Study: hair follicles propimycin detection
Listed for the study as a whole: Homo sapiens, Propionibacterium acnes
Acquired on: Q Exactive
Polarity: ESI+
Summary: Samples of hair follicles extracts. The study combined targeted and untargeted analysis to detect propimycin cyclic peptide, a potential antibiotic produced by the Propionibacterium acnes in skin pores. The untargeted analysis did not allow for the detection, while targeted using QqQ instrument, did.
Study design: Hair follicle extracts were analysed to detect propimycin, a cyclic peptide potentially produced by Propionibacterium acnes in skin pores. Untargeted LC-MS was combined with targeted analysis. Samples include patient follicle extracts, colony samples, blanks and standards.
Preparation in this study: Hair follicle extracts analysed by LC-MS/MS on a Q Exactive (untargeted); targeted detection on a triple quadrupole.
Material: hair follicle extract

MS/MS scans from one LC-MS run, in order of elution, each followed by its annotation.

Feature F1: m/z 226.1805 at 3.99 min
81.070: 52.20 <C6H9+>
83.086: 40.94 <C6H11+>
90.977: 42.72
93.071: 22.14 <C7H9+>
95.086: 73.19 <C7H11+>
97.101: 35.55 <C7H13+>
107.086: 35.16 <C8H11+>
109.101: 32.37 <C8H13+>
121.101: 34.52
135.117: 22.79
162.007: 32.52
163.148: 32.30 <C12H19+ (CH5NO2 lost)>
163.943: 24.45
180.175: 58.20 <C12H22N+ (CH2O2 lost)>
184.089: 21.90
191.182: 19.82
193.091: 19.90
226.180: 100.00 <C13H24NO2+ (precursor)>
ID: Ion formula probably C13H24NO2+. Estimated probability 0.81.

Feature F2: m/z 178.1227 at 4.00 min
81.071: 2.04 <C6H9+ (C5H7NO lost)>
88.022: 4.25
91.054: 13.09 <C7H7+ (C4H9NO lost)>
95.086: 1.72 <C7H11+ (C4H5NO lost)>
97.992: 2.91
105.033: 3.71 <C7H5O+ (C4H11N lost)>
105.071: 1.77
116.002: 4.10
119.049: 42.21 <C8H7O+ (C3H9N lost)>
119.087: 1.47
120.054: 3.96
121.066: 1.62
133.065: 6.95 <C9H9O+ (C2H7N lost)>
150.055: 4.28
161.060: 34.25
161.135: 1.77
162.063: 2.93
178.123: 100.00 <C11H16NO+ (precursor)>
ID: The ion is C11H16NO+. Estimated probability 1.00.

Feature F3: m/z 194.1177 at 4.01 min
81.070: 2.48 <C6H9+>
89.060: 15.84
93.071: 3.07
95.087: 1.93 <C7H11+ (C4H5NO2 lost)>
107.049: 2.98 <C7H7O+ (C4H9NO lost)>
107.086: 2.58 <C8H11+ (C3H5NO2 lost)>
113.964: 7.72
121.103: 1.92
131.974: 5.60
133.086: 3.62
133.103: 2.91
135.044: 44.75 <C8H7O2+ (C3H9N lost)>
135.117: 8.96
136.048: 4.99
137.096: 2.48 <C9H13O+ (C2H3NO lost)>
138.066: 5.44
175.148: 2.89
194.118: 100.00 <C11H16NO2+ (precursor)>
ID: The ion is C11H16NO2+. Estimated probability 0.99.
